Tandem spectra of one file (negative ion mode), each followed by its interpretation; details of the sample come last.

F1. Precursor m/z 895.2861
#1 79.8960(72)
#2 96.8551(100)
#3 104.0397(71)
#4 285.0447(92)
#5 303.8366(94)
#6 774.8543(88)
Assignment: Not annotated.

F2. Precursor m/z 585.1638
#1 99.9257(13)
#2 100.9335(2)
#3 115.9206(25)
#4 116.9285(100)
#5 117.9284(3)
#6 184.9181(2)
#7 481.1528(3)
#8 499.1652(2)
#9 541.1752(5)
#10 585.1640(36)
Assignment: No annotation.

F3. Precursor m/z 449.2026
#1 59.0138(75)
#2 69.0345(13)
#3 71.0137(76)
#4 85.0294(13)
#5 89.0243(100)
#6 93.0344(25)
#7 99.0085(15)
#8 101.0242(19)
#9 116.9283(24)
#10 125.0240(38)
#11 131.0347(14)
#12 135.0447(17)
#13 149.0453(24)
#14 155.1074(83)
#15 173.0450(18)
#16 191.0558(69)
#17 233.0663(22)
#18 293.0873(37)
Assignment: The ion is C20H33O11-.
Annotated peaks: 59.0138 C2H3O2-; 69.0345 C4H5O-; 71.0137 C3H3O2-; 85.0294 C4H5O2-; 89.0243 C3H5O3-; 93.0344 C6H5O-; 99.0085 C4H3O3-; 101.0242 C4H5O3-; 125.0240 C6H5O3-; 131.0347 C5H7O4-; 135.0447 C8H7O2-; 149.0453 C5H9O5-; 155.1074 C9H15O2-; 173.0450 C7H9O5-; 191.0558 C7H11O6-; 233.0663 C9H13O7-; 293.0873 C11H17O9-

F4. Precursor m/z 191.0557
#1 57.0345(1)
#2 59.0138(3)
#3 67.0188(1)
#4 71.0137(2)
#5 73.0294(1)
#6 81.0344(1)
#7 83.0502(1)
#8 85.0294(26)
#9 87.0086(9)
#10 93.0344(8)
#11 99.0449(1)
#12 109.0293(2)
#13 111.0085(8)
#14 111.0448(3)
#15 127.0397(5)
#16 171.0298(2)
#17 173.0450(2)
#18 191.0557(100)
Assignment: C7H12O6, seen as [M-H]-. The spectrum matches Quinic acid, O=C(O)C1(O)CC(O)C(O)C(O)C1 (MSI level 2). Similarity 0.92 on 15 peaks. Possibly an in-source product of F3.
Annotated peaks: 59.0138 C2H3O2- acetate or sugar cross-ring ion; 67.0188 C4H3O-; 71.0137 C3H3O2-; 73.0294 C3H5O2-; 81.0344 C5H5O-; 83.0502 C5H7O-; 85.0294 C4H5O2-; 87.0086 C3H3O3-; 93.0344 C6H5O- (loss of CH6O5); 99.0449 C5H7O2- (loss of C2H4O4); 109.0293 C6H5O2- (loss of CH6O4); 111.0448 C6H7O2- (loss of CH4O4); 127.0397 C6H7O3- (loss of CH2O2 + H2O); 173.0450 C7H9O5- (loss of H2O); 191.0557 C7H11O6- precursor

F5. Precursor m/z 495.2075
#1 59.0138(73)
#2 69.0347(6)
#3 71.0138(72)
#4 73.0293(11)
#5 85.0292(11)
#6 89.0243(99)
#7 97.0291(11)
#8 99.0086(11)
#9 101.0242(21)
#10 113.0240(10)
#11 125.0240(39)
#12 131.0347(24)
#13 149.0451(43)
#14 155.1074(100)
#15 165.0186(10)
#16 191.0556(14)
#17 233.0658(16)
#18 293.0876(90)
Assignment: Best ion formula, uncertain: C21H35O13-.
Annotated peaks: 59.0138 C2H3O2-; 69.0347 C4H5O-; 71.0138 C3H3O2-; 73.0293 C3H5O2-; 85.0292 C4H5O2-; 89.0243 C3H5O3-; 97.0291 C5H5O2-; 99.0086 C4H3O3-; 101.0242 C4H5O3-; 113.0240 C5H5O3-; 125.0240 C6H5O3-; 131.0347 C5H7O4-; 149.0451 C5H9O5-; 155.1074 C9H15O2-; 165.0186 C8H5O4-; 191.0556 C7H11O6-; 233.0658 C9H13O7-; 293.0876 C11H17O9-
